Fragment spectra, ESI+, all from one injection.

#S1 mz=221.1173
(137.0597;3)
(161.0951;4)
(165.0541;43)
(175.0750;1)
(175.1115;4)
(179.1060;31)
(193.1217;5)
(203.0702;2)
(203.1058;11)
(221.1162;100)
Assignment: The ion is C13H17O3+. Confidence 1.00. It comes off at 880 s.
Peaks: 137.0597: C8H9O2+ (loss of C5H8O) | 161.0951: C11H13O+ (loss of C2H4O2) | 165.0541: C9H9O3+ (loss of C4H8) | 175.1115: C12H15O+ (loss of CH2O2) | 179.1060: C11H15O2+ (loss of C2H2O) | 193.1217: C12H17O2+ (loss of CO) | 203.1058: C13H15O2+ (loss of H2O) | 221.1162: C13H17O3+ precursor

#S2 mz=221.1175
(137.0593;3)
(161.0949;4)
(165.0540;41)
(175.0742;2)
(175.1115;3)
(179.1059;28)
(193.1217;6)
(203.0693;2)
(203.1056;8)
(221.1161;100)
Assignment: The ion is C13H17O3+. Confidence 1.00. It comes off at 907 s.
Peaks: 137.0593: C8H9O2+ (loss of C5H8O) | 161.0949: C11H13O+ (loss of C2H4O2) | 165.0540: C9H9O3+ (loss of C4H8) | 175.0742: C11H11O2+ (loss of C2H6O) | 175.1115: C12H15O+ (loss of CH2O2) | 179.1059: C11H15O2+ (loss of C2H2O) | 193.1217: C12H17O2+ (loss of CO) | 203.1056: C13H15O2+ (loss of H2O) | 221.1161: C13H17O3+ precursor

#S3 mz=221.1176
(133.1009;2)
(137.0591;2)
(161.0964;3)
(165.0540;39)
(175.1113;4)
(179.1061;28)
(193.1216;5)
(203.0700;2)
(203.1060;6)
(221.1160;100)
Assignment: The ion is C13H17O3+. Confidence 1.00. It comes off at 919 s.
Peaks: 133.1009: C10H13+ (loss of C3H4O3) | 137.0591: C8H9O2+ (loss of C5H8O) | 161.0964: C11H13O+ (loss of C2H4O2) | 165.0540: C9H9O3+ (loss of C4H8) | 175.1113: C12H15O+ (loss of CH2O2) | 179.1061: C11H15O2+ (loss of C2H2O) | 193.1216: C12H17O2+ (loss of CO) | 203.1060: C13H15O2+ (loss of H2O) | 221.1160: C13H17O3+ precursor

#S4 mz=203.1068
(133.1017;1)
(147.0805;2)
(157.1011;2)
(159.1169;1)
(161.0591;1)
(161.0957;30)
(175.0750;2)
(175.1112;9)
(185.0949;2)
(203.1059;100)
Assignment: The ion is C13H15O2+. Confidence 1.00. It comes off at 892 s.
Peaks: 147.0805: C10H11O+ (loss of C3H4O) | 157.1011: C12H13+ (loss of CH2O2) | 161.0957: C11H13O+ (loss of C2H2O) | 175.0750: C11H11O2+ (loss of C2H4) | 175.1112: C12H15O+ (loss of CO) | 185.0949: C13H13O+ (loss of H2O) | 203.1059: C13H15O2+ precursor

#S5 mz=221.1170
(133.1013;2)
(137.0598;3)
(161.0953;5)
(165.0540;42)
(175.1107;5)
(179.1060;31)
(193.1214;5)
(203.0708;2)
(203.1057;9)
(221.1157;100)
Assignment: The ion is C13H17O3+. Confidence 1.00. It comes off at 855 s.
Peaks: 133.1013: C10H13+ (loss of C3H4O3) | 137.0598: C8H9O2+ (loss of C5H8O) | 161.0953: C11H13O+ (loss of C2H4O2) | 165.0540: C9H9O3+ (loss of C4H8) | 175.1107: C12H15O+ (loss of CH2O2) | 179.1060: C11H15O2+ (loss of C2H2O) | 193.1214: C12H17O2+ (loss of CO) | 203.1057: C13H15O2+ (loss of H2O) | 221.1157: C13H17O3+ precursor

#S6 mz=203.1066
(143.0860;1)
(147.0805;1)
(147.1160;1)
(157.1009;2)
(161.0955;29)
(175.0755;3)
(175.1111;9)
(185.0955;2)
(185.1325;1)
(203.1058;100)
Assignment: The ion is C13H15O2+. Confidence 1.00. It comes off at 871 s.
Peaks: 143.0860: C11H11+ (loss of C2H4O2) | 157.1009: C12H13+ (loss of CH2O2) | 161.0955: C11H13O+ (loss of C2H2O) | 175.0755: C11H11O2+ (loss of C2H4) | 175.1111: C12H15O+ (loss of CO) | 185.0955: C13H13O+ (loss of H2O) | 203.1058: C13H15O2+ precursor

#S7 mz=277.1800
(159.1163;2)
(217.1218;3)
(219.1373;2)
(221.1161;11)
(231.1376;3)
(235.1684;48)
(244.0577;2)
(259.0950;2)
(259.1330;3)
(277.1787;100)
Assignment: The ion is C17H25O3+. Confidence 0.99. It comes off at 915 s.
Peaks: 159.1163: C12H15+ | 217.1218: C14H17O2+ (loss of C3H8O) | 219.1373: C14H19O2+ (loss of C3H6O) | 221.1161: C13H17O3+ (loss of C4H8) | 231.1376: C15H19O2+ (loss of C2H6O) | 235.1684: C15H23O2+ (loss of C2H2O) | 277.1787: C17H25O3+ precursor
Candidates for C17H24O3 [M+H]+, with the chance of each: (2,6-ditert-butyl-4-formylphenyl) acetate, CC(=O)Oc1c(C(C)(C)C)cc(C=O)cc1C(C)(C)C, p=9% | 1-(3,5-ditert-butyl-4-hydroxyphenyl)propane-1,2-dione, CC(=O)C(=O)c1cc(C(C)(C)C)c(O)c(C(C)(C)C)c1, p=6% | (2,4-ditert-butyl-6-formylphenyl) acetate, CC(=O)Oc1c(C=O)cc(C(C)(C)C)cc1C(C)(C)C, p=4% | 3,5-Di-tert-butyl-4-hydroxycinnamic acid, (E)-, CC(C)(C)c1cc(C=CC(=O)O)cc(C(C)(C)C)c1O, p=4% | something else, p=77%

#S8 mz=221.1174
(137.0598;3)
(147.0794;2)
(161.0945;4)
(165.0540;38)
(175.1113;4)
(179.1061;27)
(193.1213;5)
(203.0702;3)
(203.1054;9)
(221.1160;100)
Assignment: The ion is C13H17O3+. Confidence 1.00. It comes off at 920 s.
Peaks: 137.0598: C8H9O2+ (loss of C5H8O) | 147.0794: C10H11O+ (loss of C3H6O2) | 161.0945: C11H13O+ (loss of C2H4O2) | 165.0540: C9H9O3+ (loss of C4H8) | 175.1113: C12H15O+ (loss of CH2O2) | 179.1061: C11H15O2+ (loss of C2H2O) | 193.1213: C12H17O2+ (loss of CO) | 203.1054: C13H15O2+ (loss of H2O) | 221.1160: C13H17O3+ precursor

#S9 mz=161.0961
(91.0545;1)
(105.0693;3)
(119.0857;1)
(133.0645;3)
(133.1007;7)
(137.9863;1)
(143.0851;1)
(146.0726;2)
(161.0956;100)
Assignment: The ion is C11H13O+. Confidence 1.00. It comes off at 901 s.
Peaks: 91.0545: C7H7+ (loss of C4H6O) | 105.0693: C8H9+ (loss of C3H4O) | 119.0857: C9H11+ (loss of C2H2O) | 133.0645: C9H9O+ (loss of C2H4) | 133.1007: C10H13+ (loss of CO) | 143.0851: C11H11+ (loss of H2O) | 146.0726: C10H10O+• | 161.0956: C11H13O+ precursor

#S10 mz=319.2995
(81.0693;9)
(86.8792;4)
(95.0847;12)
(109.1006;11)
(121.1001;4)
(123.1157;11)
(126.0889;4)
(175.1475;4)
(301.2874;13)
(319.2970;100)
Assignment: The ion is C22H39O+. Confidence 0.96. It comes off at 688 s.
Peaks: 81.0693: C6H9+ | 95.0847: C7H11+ | 109.1006: C8H13+ | 121.1001: C9H13+ | 123.1157: C9H15+ | 175.1475: C13H19+ | 301.2874: C22H37+ (loss of H2O) | 319.2970: C22H39O+ precursor

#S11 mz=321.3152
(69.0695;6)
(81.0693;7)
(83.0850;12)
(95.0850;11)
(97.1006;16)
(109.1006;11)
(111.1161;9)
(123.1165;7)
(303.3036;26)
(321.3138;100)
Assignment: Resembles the [M+H-H2O]+ spectrum of FA 18:1 (m/z 265.2526); the precursor differs by +C4H8. That gives C22H41O+. Most simply C4H8 more (longer chain), position undetermined. It comes off at 693 s.
Peaks: 69.0695: C5H9+ | 81.0693: C6H9+ | 83.0850: C6H11+ | 95.0850: C7H11+ | 97.1006: C7H13+ | 109.1006: C8H13+ | 111.1161: C8H15+ | 123.1165: C9H15+ | 303.3036: C22H39+ (loss of H2O) | 321.3138: C22H41O+ precursor

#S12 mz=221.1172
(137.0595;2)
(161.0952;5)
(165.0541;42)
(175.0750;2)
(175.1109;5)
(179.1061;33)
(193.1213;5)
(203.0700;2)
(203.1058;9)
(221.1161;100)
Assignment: The ion is C13H17O3+. Confidence 1.00. It comes off at 867 s.
Peaks: 137.0595: C8H9O2+ (loss of C5H8O) | 161.0952: C11H13O+ (loss of C2H4O2) | 165.0541: C9H9O3+ (loss of C4H8) | 175.1109: C12H15O+ (loss of CH2O2) | 179.1061: C11H15O2+ (loss of C2H2O) | 193.1213: C12H17O2+ (loss of CO) | 203.1058: C13H15O2+ (loss of H2O) | 221.1161: C13H17O3+ precursor

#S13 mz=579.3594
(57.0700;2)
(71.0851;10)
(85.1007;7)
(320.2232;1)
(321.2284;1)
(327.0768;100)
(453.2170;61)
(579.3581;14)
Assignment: Ion C36H52O4P+, likely [M+H]+ of C36H51O4P; structure open. Confidence 0.97. It comes off at 762 s.
Peaks: 71.0851: C5H11+ | 85.1007: C6H13+ | 327.0768: C18H16O4P+ | 453.2170: C27H34O4P+ | 579.3581: C36H52O4P+ precursor
Candidates for C36H51O4P [M+H]+, with the chance of each: bis(4-nonylphenyl) phenyl phosphate, CCCCCCCCCc1ccc(OP(=O)(Oc2ccccc2)Oc2ccc(CCCCCCCCC)cc2)cc1, p=5% | bis(2-nonylphenyl) phenyl phosphate, CCCCCCCCCc1ccccc1OP(=O)(Oc1ccccc1)Oc1ccccc1CCCCCCCCC, p=5% | something else, p=90%

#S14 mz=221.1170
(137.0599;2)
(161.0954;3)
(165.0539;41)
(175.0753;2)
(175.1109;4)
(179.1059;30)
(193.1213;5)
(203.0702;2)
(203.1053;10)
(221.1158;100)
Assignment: The ion is C13H17O3+. Confidence 1.00. It comes off at 857 s.
Peaks: 137.0599: C8H9O2+ (loss of C5H8O) | 161.0954: C11H13O+ (loss of C2H4O2) | 165.0539: C9H9O3+ (loss of C4H8) | 175.0753: C11H11O2+ (loss of C2H6O) | 175.1109: C12H15O+ (loss of CH2O2) | 179.1059: C11H15O2+ (loss of C2H2O) | 193.1213: C12H17O2+ (loss of CO) | 203.1053: C13H15O2+ (loss of H2O) | 221.1158: C13H17O3+ precursor

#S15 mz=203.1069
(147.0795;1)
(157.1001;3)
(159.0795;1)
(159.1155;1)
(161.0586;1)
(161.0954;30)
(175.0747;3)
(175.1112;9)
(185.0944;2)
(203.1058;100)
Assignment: The ion is C13H15O2+. Confidence 1.00. It comes off at 906 s.
Peaks: 157.1001: C12H13+ (loss of CH2O2) | 159.1155: C12H15+ (loss of CO2) | 161.0954: C11H13O+ (loss of C2H2O) | 175.0747: C11H11O2+ (loss of C2H4) | 175.1112: C12H15O+ (loss of CO) | 203.1058: C13H15O2+ precursor

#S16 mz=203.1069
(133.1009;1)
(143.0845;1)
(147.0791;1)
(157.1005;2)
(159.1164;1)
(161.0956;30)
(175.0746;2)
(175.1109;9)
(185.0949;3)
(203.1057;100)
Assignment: The ion is C13H15O2+. Confidence 1.00. It comes off at 875 s.
Peaks: 157.1005: C12H13+ (loss of CH2O2) | 161.0956: C11H13O+ (loss of C2H2O) | 175.0746: C11H11O2+ (loss of C2H4) | 175.1109: C12H15O+ (loss of CO) | 185.0949: C13H13O+ (loss of H2O) | 203.1057: C13H15O2+ precursor

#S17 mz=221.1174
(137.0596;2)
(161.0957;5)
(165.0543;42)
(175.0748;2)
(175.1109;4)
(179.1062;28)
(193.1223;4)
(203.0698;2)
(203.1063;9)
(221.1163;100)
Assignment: The ion is C13H17O3+. Confidence 1.00. It comes off at 895 s.
Peaks: 137.0596: C8H9O2+ (loss of C5H8O) | 161.0957: C11H13O+ (loss of C2H4O2) | 165.0543: C9H9O3+ (loss of C4H8) | 175.1109: C12H15O+ (loss of CH2O2) | 179.1062: C11H15O2+ (loss of C2H2O) | 193.1223: C12H17O2+ (loss of CO) | 203.1063: C13H15O2+ (loss of H2O) | 221.1163: C13H17O3+ precursor

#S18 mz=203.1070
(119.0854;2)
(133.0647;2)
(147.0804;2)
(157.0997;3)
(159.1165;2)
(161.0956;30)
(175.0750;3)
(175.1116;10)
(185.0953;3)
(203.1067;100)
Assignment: The ion is C13H15O2+. Confidence 1.00. It comes off at 919 s.
Peaks: 119.0854: C9H11+ (loss of C4H4O2) | 133.0647: C9H9O+ (loss of C4H6O) | 147.0804: C10H11O+ (loss of C3H4O) | 157.0997: C12H13+ (loss of CH2O2) | 159.1165: C12H15+ (loss of CO2) | 161.0956: C11H13O+ (loss of C2H2O) | 175.0750: C11H11O2+ (loss of C2H4) | 175.1116: C12H15O+ (loss of CO) | 185.0953: C13H13O+ (loss of H2O) | 203.1067: C13H15O2+ precursor

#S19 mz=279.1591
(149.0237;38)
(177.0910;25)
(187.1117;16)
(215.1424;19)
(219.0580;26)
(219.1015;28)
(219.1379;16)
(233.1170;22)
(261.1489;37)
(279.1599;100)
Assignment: Ion C16H23O4+, likely [M+H]+ of C16H22O4; structure open. Confidence 0.94. It comes off at 877 s.
Peaks: 149.0237: C8H5O3+ | 177.0910: C11H13O2+ | 187.1117: C13H15O+ (loss of C3H8O3) | 215.1424: C15H19O+ (loss of CH2O2 + H2O) | 219.1015: C13H15O3+ (loss of C3H8O) | 219.1379: C14H19O2+ (loss of C2H4O2) | 233.1170: C14H17O3+ (loss of C2H6O) | 279.1599: C16H23O4+ precursor

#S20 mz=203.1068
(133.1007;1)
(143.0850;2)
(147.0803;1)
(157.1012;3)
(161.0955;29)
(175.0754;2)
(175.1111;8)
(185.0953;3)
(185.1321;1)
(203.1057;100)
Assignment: The ion is C13H15O2+. Confidence 1.00. It comes off at 886 s.
Peaks: 143.0850: C11H11+ (loss of C2H4O2) | 147.0803: C10H11O+ (loss of C3H4O) | 157.1012: C12H13+ (loss of CH2O2) | 161.0955: C11H13O+ (loss of C2H2O) | 175.0754: C11H11O2+ (loss of C2H4) | 175.1111: C12H15O+ (loss of CO) | 185.0953: C13H13O+ (loss of H2O) | 203.1057: C13H15O2+ precursor

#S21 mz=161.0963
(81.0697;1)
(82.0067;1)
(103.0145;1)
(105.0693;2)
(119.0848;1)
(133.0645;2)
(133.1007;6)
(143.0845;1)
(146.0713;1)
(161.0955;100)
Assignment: The ion is C11H13O+. Confidence 1.00. It comes off at 917 s.
Peaks: 81.0697: C6H9+ (loss of C5H4O) | 105.0693: C8H9+ (loss of C3H4O) | 119.0848: C9H11+ (loss of C2H2O) | 133.0645: C9H9O+ (loss of C2H4) | 133.1007: C10H13+ (loss of CO) | 143.0845: C11H11+ (loss of H2O) | 146.0713: C10H10O+• | 161.0955: C11H13O+ precursor

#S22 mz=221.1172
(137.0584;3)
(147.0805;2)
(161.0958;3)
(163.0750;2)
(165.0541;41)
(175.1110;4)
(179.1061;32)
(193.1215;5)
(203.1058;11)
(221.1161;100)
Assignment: The ion is C13H17O3+. Confidence 1.00. It comes off at 869 s.
Peaks: 137.0584: C8H9O2+ (loss of C5H8O) | 161.0958: C11H13O+ (loss of C2H4O2) | 165.0541: C9H9O3+ (loss of C4H8) | 175.1110: C12H15O+ (loss of CH2O2) | 179.1061: C11H15O2+ (loss of C2H2O) | 193.1215: C12H17O2+ (loss of CO) | 203.1058: C13H15O2+ (loss of H2O) | 221.1161: C13H17O3+ precursor

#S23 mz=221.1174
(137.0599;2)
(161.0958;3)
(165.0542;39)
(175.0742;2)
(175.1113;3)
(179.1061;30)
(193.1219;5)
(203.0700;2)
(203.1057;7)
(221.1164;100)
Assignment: The ion is C13H17O3+. Confidence 1.00. It comes off at 906 s.
Peaks: 137.0599: C8H9O2+ (loss of C5H8O) | 161.0958: C11H13O+ (loss of C2H4O2) | 165.0542: C9H9O3+ (loss of C4H8) | 175.0742: C11H11O2+ (loss of C2H6O) | 175.1113: C12H15O+ (loss of CH2O2) | 179.1061: C11H15O2+ (loss of C2H2O) | 193.1219: C12H17O2+ (loss of CO) | 203.1057: C13H15O2+ (loss of H2O) | 221.1164: C13H17O3+ precursor

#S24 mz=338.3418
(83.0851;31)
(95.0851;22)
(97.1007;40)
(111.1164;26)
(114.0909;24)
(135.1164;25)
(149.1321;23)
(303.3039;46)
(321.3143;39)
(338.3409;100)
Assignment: C22H43NO, seen as [M+H]+: FA 22:1 amide. It comes off at 690 s.
Peaks: 83.0851: C6H11+ | 95.0851: C7H11+ | 97.1007: C7H13+ | 111.1164: C8H15+ | 114.0909: C6H12NO+ | 135.1164: C10H15+ | 149.1321: C11H17+ | 303.3039: C22H39+ (loss of H2O + NH3) | 321.3143: C22H41O+ (loss of NH3) | 338.3409: C22H44NO+ precursor

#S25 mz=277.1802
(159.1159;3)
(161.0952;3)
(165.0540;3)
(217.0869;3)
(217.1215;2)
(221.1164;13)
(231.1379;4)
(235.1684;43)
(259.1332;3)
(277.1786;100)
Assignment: The ion is C17H25O3+. Confidence 0.99. It comes off at 919 s.
Peaks: 159.1159: C12H15+ | 161.0952: C11H13O+ | 165.0540: C9H9O3+ | 217.1215: C14H17O2+ (loss of C3H8O) | 221.1164: C13H17O3+ (loss of C4H8) | 231.1379: C15H19O2+ (loss of C2H6O) | 235.1684: C15H23O2+ (loss of C2H2O) | 277.1786: C17H25O3+ precursor
Candidates for C17H24O3 [M+H]+, with the chance of each: (2,6-ditert-butyl-4-formylphenyl) acetate, CC(=O)Oc1c(C(C)(C)C)cc(C=O)cc1C(C)(C)C, p=9% | 1-(3,5-ditert-butyl-4-hydroxyphenyl)propane-1,2-dione, CC(=O)C(=O)c1cc(C(C)(C)C)c(O)c(C(C)(C)C)c1, p=6% | (2,4-ditert-butyl-6-formylphenyl) acetate, CC(=O)Oc1c(C=O)cc(C(C)(C)C)cc1C(C)(C)C, p=4% | 3,5-Di-tert-butyl-4-hydroxycinnamic acid, (E)-, CC(C)(C)c1cc(C=CC(=O)O)cc(C(C)(C)C)c1O, p=4% | something else, p=77%

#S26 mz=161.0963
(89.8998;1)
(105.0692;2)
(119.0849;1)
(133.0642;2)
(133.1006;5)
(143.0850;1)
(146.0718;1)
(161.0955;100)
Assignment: The ion is C11H13O+. Confidence 1.00. It comes off at 915 s.
Peaks: 105.0692: C8H9+ (loss of C3H4O) | 119.0849: C9H11+ (loss of C2H2O) | 133.0642: C9H9O+ (loss of C2H4) | 133.1006: C10H13+ (loss of CO) | 143.0850: C11H11+ (loss of H2O) | 146.0718: C10H10O+• | 161.0955: C11H13O+ precursor

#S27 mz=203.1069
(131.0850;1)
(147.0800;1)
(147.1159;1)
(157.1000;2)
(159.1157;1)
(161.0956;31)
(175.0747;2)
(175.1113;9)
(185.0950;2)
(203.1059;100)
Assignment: The ion is C13H15O2+. Confidence 1.00. It comes off at 904 s.
Peaks: 157.1000: C12H13+ (loss of CH2O2) | 161.0956: C11H13O+ (loss of C2H2O) | 175.0747: C11H11O2+ (loss of C2H4) | 175.1113: C12H15O+ (loss of CO) | 185.0950: C13H13O+ (loss of H2O) | 203.1059: C13H15O2+ precursor

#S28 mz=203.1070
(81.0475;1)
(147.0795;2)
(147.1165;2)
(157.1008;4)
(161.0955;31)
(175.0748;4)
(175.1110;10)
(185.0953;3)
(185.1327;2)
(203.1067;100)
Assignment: The ion is C13H15O2+. Confidence 1.00. It comes off at 917 s.
Peaks: 147.0795: C10H11O+ (loss of C3H4O) | 147.1165: C11H15+ (loss of C2O2) | 157.1008: C12H13+ (loss of CH2O2) | 161.0955: C11H13O+ (loss of C2H2O) | 175.0748: C11H11O2+ (loss of C2H4) | 175.1110: C12H15O+ (loss of CO) | 185.0953: C13H13O+ (loss of H2O) | 203.1067: C13H15O2+ precursor

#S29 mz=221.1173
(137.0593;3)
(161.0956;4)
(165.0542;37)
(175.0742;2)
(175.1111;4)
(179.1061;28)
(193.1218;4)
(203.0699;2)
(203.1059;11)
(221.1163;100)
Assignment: The ion is C13H17O3+. Confidence 1.00. It comes off at 882 s.
Peaks: 137.0593: C8H9O2+ (loss of C5H8O) | 161.0956: C11H13O+ (loss of C2H4O2) | 165.0542: C9H9O3+ (loss of C4H8) | 175.0742: C11H11O2+ (loss of C2H6O) | 175.1111: C12H15O+ (loss of CH2O2) | 179.1061: C11H15O2+ (loss of C2H2O) | 193.1218: C12H17O2+ (loss of CO) | 203.1059: C13H15O2+ (loss of H2O) | 221.1163: C13H17O3+ precursor

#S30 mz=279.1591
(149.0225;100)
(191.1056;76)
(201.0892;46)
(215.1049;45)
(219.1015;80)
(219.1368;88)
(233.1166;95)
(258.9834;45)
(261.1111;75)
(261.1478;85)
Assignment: The ion is C16H23O4+. Confidence 1.00. It comes off at 892 s.
Peaks: 149.0225: C8H5O3+ | 191.1056: C12H15O2+ (loss of C4H8O2) | 215.1049: C14H15O2+ (loss of C2H8O2) | 219.1015: C13H15O3+ (loss of C3H8O) | 219.1368: C14H19O2+ (loss of C2H4O2) | 233.1166: C14H17O3+ (loss of C2H6O) | 261.1478: C16H21O3+ (loss of H2O)

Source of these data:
Source given for the study: environmental samples
Instrument: LTQ Orbitrap Elite
Extract: PPL solid-phase extraction
Latitude and longitude as deposited: 32.87 N, 117.26 W
Setting: surf zone
Material: seawater or river water
Method: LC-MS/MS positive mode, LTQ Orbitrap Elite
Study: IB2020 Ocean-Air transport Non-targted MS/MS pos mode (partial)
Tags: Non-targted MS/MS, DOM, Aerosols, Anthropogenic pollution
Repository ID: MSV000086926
